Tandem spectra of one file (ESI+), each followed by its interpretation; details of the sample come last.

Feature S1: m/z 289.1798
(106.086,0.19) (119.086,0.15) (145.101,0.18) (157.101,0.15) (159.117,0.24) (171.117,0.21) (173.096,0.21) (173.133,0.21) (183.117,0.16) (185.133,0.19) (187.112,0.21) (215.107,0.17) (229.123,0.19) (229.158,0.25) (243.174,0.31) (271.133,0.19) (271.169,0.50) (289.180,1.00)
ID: The ion is C18H25O3+. RT = 583 s.
Peaks: 289.180 C18H25O3+ (precursor); 271.169 C18H23O2+ loss of H2O; 243.174 C17H23O+ loss of CH2O2; 229.158 C16H21O+ loss of C2H4O2; 229.123 C15H17O2+ loss of C3H8O; 215.107 C14H15O2+ loss of C4H10O; 187.112 C13H15O+; 185.133 C14H17+; 183.117 C14H15+; 173.133 C13H17+; 173.096 C12H13O+; 171.117 C13H15+; 159.117 C12H15+; 157.101 C12H13+; 145.101 C11H13+; 119.086 C9H11+

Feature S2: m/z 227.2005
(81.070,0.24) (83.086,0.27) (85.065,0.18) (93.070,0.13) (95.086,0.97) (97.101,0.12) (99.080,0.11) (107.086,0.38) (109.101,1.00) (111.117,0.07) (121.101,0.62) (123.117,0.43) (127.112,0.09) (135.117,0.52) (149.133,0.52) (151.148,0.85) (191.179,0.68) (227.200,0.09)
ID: The ion is C14H27O2+. RT = 585 s.
Peaks: 227.200 C14H27O2+ (precursor); 191.179 C14H23+ loss of 2 H2O; 151.148 C11H19+ loss of C3H8O2; 149.133 C11H17+ loss of C3H10O2; 127.112 C8H15O+; 123.117 C9H15+; 121.101 C9H13+; 111.117 C8H15+; 109.101 C8H13+; 107.086 C8H11+; 99.080 C6H11O+; 97.101 C7H13+; 95.086 C7H11+; 93.070 C7H9+; 85.065 C5H9O+; 83.086 C6H11+; 81.070 C6H9+

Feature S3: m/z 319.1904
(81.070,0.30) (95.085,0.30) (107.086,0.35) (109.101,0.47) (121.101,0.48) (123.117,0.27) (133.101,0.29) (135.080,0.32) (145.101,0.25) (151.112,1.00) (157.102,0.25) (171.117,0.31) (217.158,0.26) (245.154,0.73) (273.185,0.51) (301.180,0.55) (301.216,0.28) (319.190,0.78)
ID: The ion is C19H27O4+. RT = 586 s.
Peaks: 319.190 C19H27O4+ (precursor); 301.180 C19H25O3+ loss of H2O; 273.185 C18H25O2+ loss of CH2O2; 245.154 C16H21O2+ loss of C3H6O2; 217.158 C15H21O+; 171.117 C13H15+; 157.102 C12H13+; 151.112 C10H15O+; 145.101 C11H13+; 135.080 C9H11O+; 133.101 C10H13+; 123.117 C9H15+; 121.101 C9H13+; 109.101 C8H13+; 107.086 C8H11+; 95.085 C7H11+; 81.070 C6H9+

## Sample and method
Source given for the study: environmental samples
Mass spectrometer: Q Exactive
Preparation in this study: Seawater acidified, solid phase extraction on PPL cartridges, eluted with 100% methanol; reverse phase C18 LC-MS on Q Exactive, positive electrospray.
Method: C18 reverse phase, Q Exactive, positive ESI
Extract: solid phase extraction (PPL), methanol
Material: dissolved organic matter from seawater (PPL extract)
Project: Lab ETNP 2017 and 2018
